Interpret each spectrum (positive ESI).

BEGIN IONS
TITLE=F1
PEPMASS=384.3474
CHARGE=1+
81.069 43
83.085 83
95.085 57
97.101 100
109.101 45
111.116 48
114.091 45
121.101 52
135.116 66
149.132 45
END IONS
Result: Likely formula C23H45NO3 ([M+H]+, ion C23H46NO3+). Likely class: Fatty Acyls. tR 17.2 min.
Ranked candidates for C23H45NO3 [M+H]+: 23-amino-23-oxotricosanoic acid, NC(=O)CCCCCCCCCCCCCCCCCCCCCC(=O)O 13%; none of these 87%
Peaks: 81.069 = C6H9+; 83.085 = C6H11+; 95.085 = C7H11+; 97.101 = C7H13+; 109.101 = C8H13+; 111.116 = C8H15+; 114.091 = C6H12NO+; 121.101 = C9H13+; 135.116 = C10H15+; 149.132 = C11H17+

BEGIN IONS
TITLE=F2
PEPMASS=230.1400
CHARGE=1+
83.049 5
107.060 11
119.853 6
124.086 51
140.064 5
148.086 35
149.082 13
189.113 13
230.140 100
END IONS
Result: Composition C12H16N5+; not identified further. Likely class: Diazines. tR 16.9 min.
Peaks: 107.060 = C6H7N2+; 124.086 = C6H10N3+; 148.086 = C8H10N3+ (C4H6N2 lost); 149.082 = C7H9N4+ (C5H7N lost); 189.113 = C10H13N4+ (C2H3N lost); 230.140 = C12H16N5+ precursor

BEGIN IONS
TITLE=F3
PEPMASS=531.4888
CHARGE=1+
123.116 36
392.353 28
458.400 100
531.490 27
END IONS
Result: Not annotated. tR 17.0 min.

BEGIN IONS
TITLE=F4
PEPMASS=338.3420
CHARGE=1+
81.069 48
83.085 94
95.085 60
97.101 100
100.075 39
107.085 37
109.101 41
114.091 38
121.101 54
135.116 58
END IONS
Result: Composition C22H44NO+; not identified further. tR 17.0 min.
Peaks: 81.069 = C6H9+; 83.085 = C6H11+; 95.085 = C7H11+; 97.101 = C7H13+; 100.075 = C5H10NO+; 107.085 = C8H11+; 109.101 = C8H13+; 114.091 = C6H12NO+; 121.101 = C9H13+; 135.116 = C10H15+

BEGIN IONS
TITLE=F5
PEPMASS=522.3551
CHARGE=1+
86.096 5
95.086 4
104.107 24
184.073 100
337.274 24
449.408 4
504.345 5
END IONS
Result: LPC 18:1, C26H52NO7P, [M+H]+; lysophosphatidylcholine by its class-specific fragments. Double-bond position and branching are not determined. tR 16.8 min.
Peaks: 86.096 = C5H12N+; 95.086 = C7H11+; 104.107 = C5H14NO+; 184.073 = C5H15NO4P+

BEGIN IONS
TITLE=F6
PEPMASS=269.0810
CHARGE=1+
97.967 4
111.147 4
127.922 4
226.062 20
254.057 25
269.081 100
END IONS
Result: Likely formula C16H12O4 ([M+H]+, ion C16H13O4+). tR 16.9 min.
Ranked candidates for C16H12O4 [M+H]+: Tectochrysin, COc1cc(O)c2c(=O)cc(-c3ccccc3)oc2c1 11%; 2-(5-hydroxy-2-methoxyphenyl)chromen-4-one, COc1ccc(O)cc1-c1cc(=O)c2ccccc2o1 4%; none of these 85%
Peaks: 226.062 = C14H10O3+•; 254.057 = C15H10O4+•; 269.081 = C16H13O4+ precursor

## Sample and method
Organism or sample type: Sorghum bicolor
Instrument: Orbitrap Fusion
Preparation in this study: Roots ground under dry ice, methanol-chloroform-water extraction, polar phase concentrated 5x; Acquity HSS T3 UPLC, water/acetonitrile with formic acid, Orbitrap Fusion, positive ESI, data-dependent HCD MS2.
Sample: method: HSS T3 reversed-phase LC, positive ESI, Orbitrap Fusion; material: root; strain: accession PI56
Data set: Sorghum Root Metabolomics
Accession: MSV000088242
